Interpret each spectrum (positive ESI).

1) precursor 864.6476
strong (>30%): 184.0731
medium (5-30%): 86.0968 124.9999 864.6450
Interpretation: Ion C50H91NO8P+, likely [M+H]+ of C50H90NO8P; structure open. Likely class: Glycerophospholipids. Retention 810 s.
Peak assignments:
  m/z 86.0968 C5H12N+
  m/z 124.9999 C2H6O4P+
  m/z 184.0731 C5H15NO4P+
  m/z 864.6450 C50H91NO8P+ (precursor)

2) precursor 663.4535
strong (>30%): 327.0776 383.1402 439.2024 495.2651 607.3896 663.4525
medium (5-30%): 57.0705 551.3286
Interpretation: Unassigned. Retention 812 s.

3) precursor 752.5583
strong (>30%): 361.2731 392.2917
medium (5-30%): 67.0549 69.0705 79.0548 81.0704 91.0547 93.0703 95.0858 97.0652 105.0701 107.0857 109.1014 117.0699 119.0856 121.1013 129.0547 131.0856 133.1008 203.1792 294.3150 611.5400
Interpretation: C43H78NO7P, [M+H]+: PE O-38:5 or an isomer (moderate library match). Belongs to ether phosphatidylethanolamine. Retention 805 s.
Peak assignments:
  m/z 91.0547 C7H7+
  m/z 93.0703 C7H9+
  m/z 95.0858 C7H11+
  m/z 97.0652 C6H9O+
  m/z 105.0701 C8H9+
  m/z 107.0857 C8H11+
  m/z 109.1014 C8H13+
  m/z 117.0699 C9H9+
  m/z 119.0856 C9H11+
  m/z 121.1013 C9H13+
  m/z 129.0547 C6H9O3+
  m/z 131.0856 C10H11+
  m/z 133.1008 C10H13+
  m/z 203.1792 C15H23+
  m/z 294.3150 C20H40N+
  m/z 361.2731 C23H37O3+
  m/z 392.2917 C20H43NO4P+

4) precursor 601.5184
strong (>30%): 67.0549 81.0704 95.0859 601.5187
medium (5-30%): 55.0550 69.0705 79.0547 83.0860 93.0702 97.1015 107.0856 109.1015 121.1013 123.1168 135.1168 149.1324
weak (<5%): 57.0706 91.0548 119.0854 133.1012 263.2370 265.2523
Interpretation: Composition C39H69O4+; not identified further. Likely class: Glycerolipids. Retention 804 s.
Peak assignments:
  m/z 55.0550 C4H7+
  m/z 57.0706 C4H9+
  m/z 67.0549 C5H7+
  m/z 69.0705 C5H9+
  m/z 79.0547 C6H7+
  m/z 81.0704 C6H9+
  m/z 83.0860 C6H11+
  m/z 91.0548 C7H7+
  m/z 93.0702 C7H9+
  m/z 95.0859 C7H11+
  m/z 97.1015 C7H13+
  m/z 107.0856 C8H11+
  m/z 109.1015 C8H13+
  m/z 119.0854 C9H11+
  m/z 121.1013 C9H13+
  m/z 123.1168 C9H15+
  m/z 133.1012 C10H13+
  m/z 135.1168 C10H15+
  m/z 149.1324 C11H17+
  m/z 263.2370 C18H31O+
  m/z 265.2523 C18H33O+
  m/z 601.5187 C39H69O4+ (precursor)

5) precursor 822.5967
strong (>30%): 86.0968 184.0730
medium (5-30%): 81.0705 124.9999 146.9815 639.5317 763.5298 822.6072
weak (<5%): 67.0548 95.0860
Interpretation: Composition C45H86NNaO8P+; not identified further. Likely class: Glycerophospholipids. Another ion of the same compound would help confirm this. Retention 807 s.
Peak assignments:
  m/z 67.0548 C5H7+
  m/z 81.0705 C6H9+
  m/z 86.0968 C5H12N+
  m/z 95.0860 C7H11+
  m/z 146.9815 C2H5NaO4P+
  m/z 763.5298 C42H77NaO8P+ (loss of C3H9N)
  m/z 822.6072 C45H86NNaO8P+ (precursor)

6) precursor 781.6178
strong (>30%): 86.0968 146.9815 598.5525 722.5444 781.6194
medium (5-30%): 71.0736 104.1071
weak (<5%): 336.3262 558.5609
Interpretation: Composition C43H87N2NaO6P+; not identified further. Likely class: Sphingolipids. Retention 820 s.
Peak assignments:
  m/z 86.0968 C5H12N+
  m/z 104.1071 C5H14NO+
  m/z 598.5525 C38H73NNaO2+
  m/z 722.5444 C40H78NNaO6P+ (loss of C3H9N)
  m/z 781.6194 C43H87N2NaO6P+ (precursor)

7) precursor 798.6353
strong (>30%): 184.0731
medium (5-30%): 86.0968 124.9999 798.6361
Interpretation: ether phosphatidylcholine; PC O-38:3; C46H88NO7P; [M+H]+. Retention 820 s.
Peak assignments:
  m/z 86.0968 C5H12N+
  m/z 124.9999 C2H6O4P+
  m/z 184.0731 C5H15NO4P+
  m/z 798.6361 C46H89NO7P+ (precursor)

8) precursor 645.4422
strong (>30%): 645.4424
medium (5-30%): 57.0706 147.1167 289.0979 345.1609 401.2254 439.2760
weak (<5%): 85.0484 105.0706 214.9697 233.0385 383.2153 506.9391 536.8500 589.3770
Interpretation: Composition C42H62O3P+; not identified further. Another ion of the same compound would help confirm this. Retention 824 s.
Peak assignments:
  m/z 57.0706 C4H9+
  m/z 105.0706 C8H9+
  m/z 147.1167 C11H15+
  m/z 345.1609 C20H26O3P+
  m/z 401.2254 C24H34O3P+
  m/z 645.4424 C42H62O3P+ (precursor)

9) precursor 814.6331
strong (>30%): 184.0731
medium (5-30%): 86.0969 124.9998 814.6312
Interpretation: Level 3: PC 38:2 | C46H88NO8P | [M+H]+. Retention 826 s.
Peak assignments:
  m/z 86.0969 C5H12N+
  m/z 124.9998 C2H6O4P+
  m/z 184.0731 C5H15NO4P+
  m/z 814.6312 C46H89NO8P+ (precursor)

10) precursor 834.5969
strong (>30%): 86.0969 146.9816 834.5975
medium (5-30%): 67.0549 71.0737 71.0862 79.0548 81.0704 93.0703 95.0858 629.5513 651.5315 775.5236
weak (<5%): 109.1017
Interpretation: Composition C46H86NNaO8P+; not identified further. Likely class: Glycerophospholipids. Retention 796 s.
Peak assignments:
  m/z 67.0549 C5H7+
  m/z 71.0862 C5H11+
  m/z 79.0548 C6H7+
  m/z 81.0704 C6H9+
  m/z 86.0969 C5H12N+
  m/z 93.0703 C7H9+
  m/z 95.0858 C7H11+
  m/z 109.1017 C8H13+
  m/z 146.9816 C2H5NaO4P+
  m/z 775.5236 C43H77NaO8P+ (loss of C3H9N)
  m/z 834.5975 C46H86NNaO8P+ (precursor)

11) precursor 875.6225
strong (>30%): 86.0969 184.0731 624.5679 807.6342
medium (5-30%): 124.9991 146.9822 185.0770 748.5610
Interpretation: Unassigned. Retention 824 s.

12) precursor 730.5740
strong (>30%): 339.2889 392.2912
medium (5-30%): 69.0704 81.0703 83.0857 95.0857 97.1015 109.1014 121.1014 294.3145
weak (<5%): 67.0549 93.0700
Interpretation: Composition C41H81NO7P+; not identified further. Likely class: Glycerophospholipids. Retention 839 s.
Peak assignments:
  m/z 67.0549 C5H7+
  m/z 69.0704 C5H9+
  m/z 81.0703 C6H9+
  m/z 83.0857 C6H11+
  m/z 93.0700 C7H9+
  m/z 95.0857 C7H11+
  m/z 97.1015 C7H13+
  m/z 109.1014 C8H13+
  m/z 121.1014 C9H13+
  m/z 339.2889 C21H39O3+

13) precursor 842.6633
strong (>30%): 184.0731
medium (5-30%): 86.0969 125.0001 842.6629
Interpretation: phosphatidylcholine; PC 40:2; C48H92NO8P; [M+H]+. Retention 842 s.
Peak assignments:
  m/z 86.0969 C5H12N+
  m/z 125.0001 C2H6O4P+
  m/z 184.0731 C5H15NO4P+
  m/z 842.6629 C48H93NO8P+ (precursor)

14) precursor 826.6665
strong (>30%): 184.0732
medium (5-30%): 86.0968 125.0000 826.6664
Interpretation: ether phosphatidylcholine; PC O-40:3; C48H92NO7P; [M+H]+. Retention 838 s.
Peak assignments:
  m/z 86.0968 C5H12N+
  m/z 125.0000 C2H6O4P+
  m/z 184.0732 C5H15NO4P+
  m/z 826.6664 C48H93NO7P+ (precursor)

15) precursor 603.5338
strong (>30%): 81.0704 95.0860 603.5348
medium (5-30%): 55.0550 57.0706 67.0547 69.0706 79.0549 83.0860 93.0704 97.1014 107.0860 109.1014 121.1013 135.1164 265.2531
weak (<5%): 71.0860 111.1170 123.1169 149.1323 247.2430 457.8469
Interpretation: Ion C39H71O4+, likely [M+H-H2O]+ of C39H72O5; structure open. Likely class: Glycerolipids. Retention 831 s.
Peak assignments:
  m/z 55.0550 C4H7+
  m/z 57.0706 C4H9+
  m/z 67.0547 C5H7+
  m/z 69.0706 C5H9+
  m/z 71.0860 C5H11+
  m/z 79.0549 C6H7+
  m/z 81.0704 C6H9+
  m/z 83.0860 C6H11+
  m/z 93.0704 C7H9+
  m/z 95.0860 C7H11+
  m/z 97.1014 C7H13+
  m/z 107.0860 C8H11+
  m/z 109.1014 C8H13+
  m/z 111.1170 C8H15+
  m/z 121.1013 C9H13+
  m/z 123.1169 C9H15+
  m/z 135.1164 C10H15+
  m/z 149.1323 C11H17+
  m/z 247.2430 C18H31+
  m/z 265.2531 C18H33O+
  m/z 603.5348 C39H71O4+ (precursor)

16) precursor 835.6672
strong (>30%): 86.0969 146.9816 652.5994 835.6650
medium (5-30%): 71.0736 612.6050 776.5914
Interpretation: Composition C47H93N2NaO6P+; not identified further. Likely class: Sphingolipids. Retention 842 s.
Peak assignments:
  m/z 86.0969 C5H12N+
  m/z 146.9816 C2H5NaO4P+
  m/z 612.6050 C40H79NNaO+
  m/z 776.5914 C44H84NNaO6P+ (loss of C3H9N)
  m/z 835.6650 C47H93N2NaO6P+ (precursor)

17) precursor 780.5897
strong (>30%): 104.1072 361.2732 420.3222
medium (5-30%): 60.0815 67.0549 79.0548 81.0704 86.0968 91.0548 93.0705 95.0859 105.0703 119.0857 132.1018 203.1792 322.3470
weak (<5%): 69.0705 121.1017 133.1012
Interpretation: Composition C45H83NO7P+; not identified further. Likely class: Glycerophospholipids. Retention 836 s.
Peak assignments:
  m/z 60.0815 C3H10N+
  m/z 67.0549 C5H7+
  m/z 69.0705 C5H9+
  m/z 79.0548 C6H7+
  m/z 81.0704 C6H9+
  m/z 86.0968 C5H12N+
  m/z 91.0548 C7H7+
  m/z 93.0705 C7H9+
  m/z 95.0859 C7H11+
  m/z 104.1072 C5H14NO+
  m/z 105.0703 C8H9+
  m/z 119.0857 C9H11+
  m/z 121.1017 C9H13+
  m/z 132.1018 C6H14NO2+
  m/z 133.1012 C10H13+
  m/z 203.1792 C15H23+
  m/z 322.3470 C22H44N+
  m/z 361.2732 C23H37O3+

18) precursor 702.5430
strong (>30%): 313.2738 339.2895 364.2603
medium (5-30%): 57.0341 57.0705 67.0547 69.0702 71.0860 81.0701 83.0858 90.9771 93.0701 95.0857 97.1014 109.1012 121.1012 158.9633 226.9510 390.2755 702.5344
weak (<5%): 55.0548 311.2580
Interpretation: Composition C39H77NO7P+; not identified further. Retention 810 s.
Peak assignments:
  m/z 55.0548 C4H7+
  m/z 57.0341 C3H5O+
  m/z 57.0705 C4H9+
  m/z 67.0547 C5H7+
  m/z 69.0702 C5H9+
  m/z 71.0860 C5H11+
  m/z 81.0701 C6H9+
  m/z 83.0858 C6H11+
  m/z 93.0701 C7H9+
  m/z 95.0857 C7H11+
  m/z 97.1014 C7H13+
  m/z 109.1012 C8H13+
  m/z 121.1012 C9H13+
  m/z 311.2580 C19H35O3+
  m/z 313.2738 C19H37O3+
  m/z 339.2895 C21H39O3+
  m/z 364.2603 C18H39NO4P+

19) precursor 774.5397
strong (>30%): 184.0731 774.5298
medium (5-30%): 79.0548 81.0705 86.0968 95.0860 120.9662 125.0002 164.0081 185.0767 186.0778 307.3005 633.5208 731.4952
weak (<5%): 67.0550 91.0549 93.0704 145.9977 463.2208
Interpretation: Composition C43H78NNaO7P+; not identified further. Likely class: Glycerophospholipids. Another ion of the same compound would help confirm this. Retention 807 s.
Peak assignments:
  m/z 67.0550 C5H7+
  m/z 79.0548 C6H7+
  m/z 81.0705 C6H9+
  m/z 86.0968 C5H12N+
  m/z 91.0549 C7H7+
  m/z 93.0704 C7H9+
  m/z 95.0860 C7H11+
  m/z 145.9977 C2H6NNaO3P+
  m/z 164.0081 C2H8NNaO4P+
  m/z 307.3005 C21H39O+
  m/z 633.5208 C41H70NaO3+

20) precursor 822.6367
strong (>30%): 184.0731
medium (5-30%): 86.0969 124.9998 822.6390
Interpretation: Lipid: PC O-40:5 (C48H88NO7P, [M+H]+). Retention 829 s.
Peak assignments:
  m/z 86.0969 C5H12N+
  m/z 124.9998 C2H6O4P+
  m/z 184.0731 C5H15NO4P+
  m/z 822.6390 C48H89NO7P+ (precursor)

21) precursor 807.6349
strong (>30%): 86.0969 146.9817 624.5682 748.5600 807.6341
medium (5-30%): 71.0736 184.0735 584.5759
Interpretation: Lipid SM 40:2;O2 (C45H89N2O6P, [M+Na]+); chains and positions are not fixed. Retention 815 s.
Peak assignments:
  m/z 86.0969 C5H12N+
  m/z 146.9817 C2H5NaO4P+
  m/z 624.5682 C40H75NNaO2+
  m/z 748.5600 C42H80NNaO6P+ (loss of C3H9N)
  m/z 807.6341 C45H89N2NaO6P+ (precursor)

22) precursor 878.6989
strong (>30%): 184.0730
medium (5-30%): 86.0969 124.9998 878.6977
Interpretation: Lipid PC O-44:5 (C52H96NO7P, [M+H]+); chains and positions are not fixed. Retention 841 s.
Peak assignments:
  m/z 86.0969 C5H12N+
  m/z 124.9998 C2H6O4P+
  m/z 184.0730 C5H15NO4P+
  m/z 878.6977 C52H97NO7P+ (precursor)

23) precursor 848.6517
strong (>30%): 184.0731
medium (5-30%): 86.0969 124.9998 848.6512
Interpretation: ether phosphatidylcholine; PC O-42:6; C50H90NO7P; [M+H]+. Retention 824 s.
Peak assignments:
  m/z 86.0969 C5H12N+
  m/z 124.9998 C2H6O4P+
  m/z 184.0731 C5H15NO4P+
  m/z 848.6512 C50H91NO7P+ (precursor)

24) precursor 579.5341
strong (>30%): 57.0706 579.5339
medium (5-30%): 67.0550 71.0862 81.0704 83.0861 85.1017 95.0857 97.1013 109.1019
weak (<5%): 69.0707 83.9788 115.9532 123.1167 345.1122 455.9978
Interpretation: Composition C37H71O4+; not identified further. Likely class: Glycerolipids. Retention 859 s.
Peak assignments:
  m/z 57.0706 C4H9+
  m/z 67.0550 C5H7+
  m/z 69.0707 C5H9+
  m/z 71.0862 C5H11+
  m/z 81.0704 C6H9+
  m/z 83.0861 C6H11+
  m/z 85.1017 C6H13+
  m/z 95.0857 C7H11+
  m/z 97.1013 C7H13+
  m/z 109.1019 C8H13+
  m/z 123.1167 C9H15+
  m/z 579.5339 C37H71O4+ (precursor)

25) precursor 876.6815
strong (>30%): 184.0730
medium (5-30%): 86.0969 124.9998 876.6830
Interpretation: Lipid: PC O-44:6 (C52H94NO7P, [M+H]+). Retention 847 s.
Peak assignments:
  m/z 86.0969 C5H12N+
  m/z 124.9998 C2H6O4P+
  m/z 184.0730 C5H15NO4P+
  m/z 876.6830 C52H95NO7P+ (precursor)

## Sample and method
Sample origin: Homo sapiens
Instrument: Q-Exactive HF
Sample metadata: treatment: before mindfulness training (control); time: before training
Study: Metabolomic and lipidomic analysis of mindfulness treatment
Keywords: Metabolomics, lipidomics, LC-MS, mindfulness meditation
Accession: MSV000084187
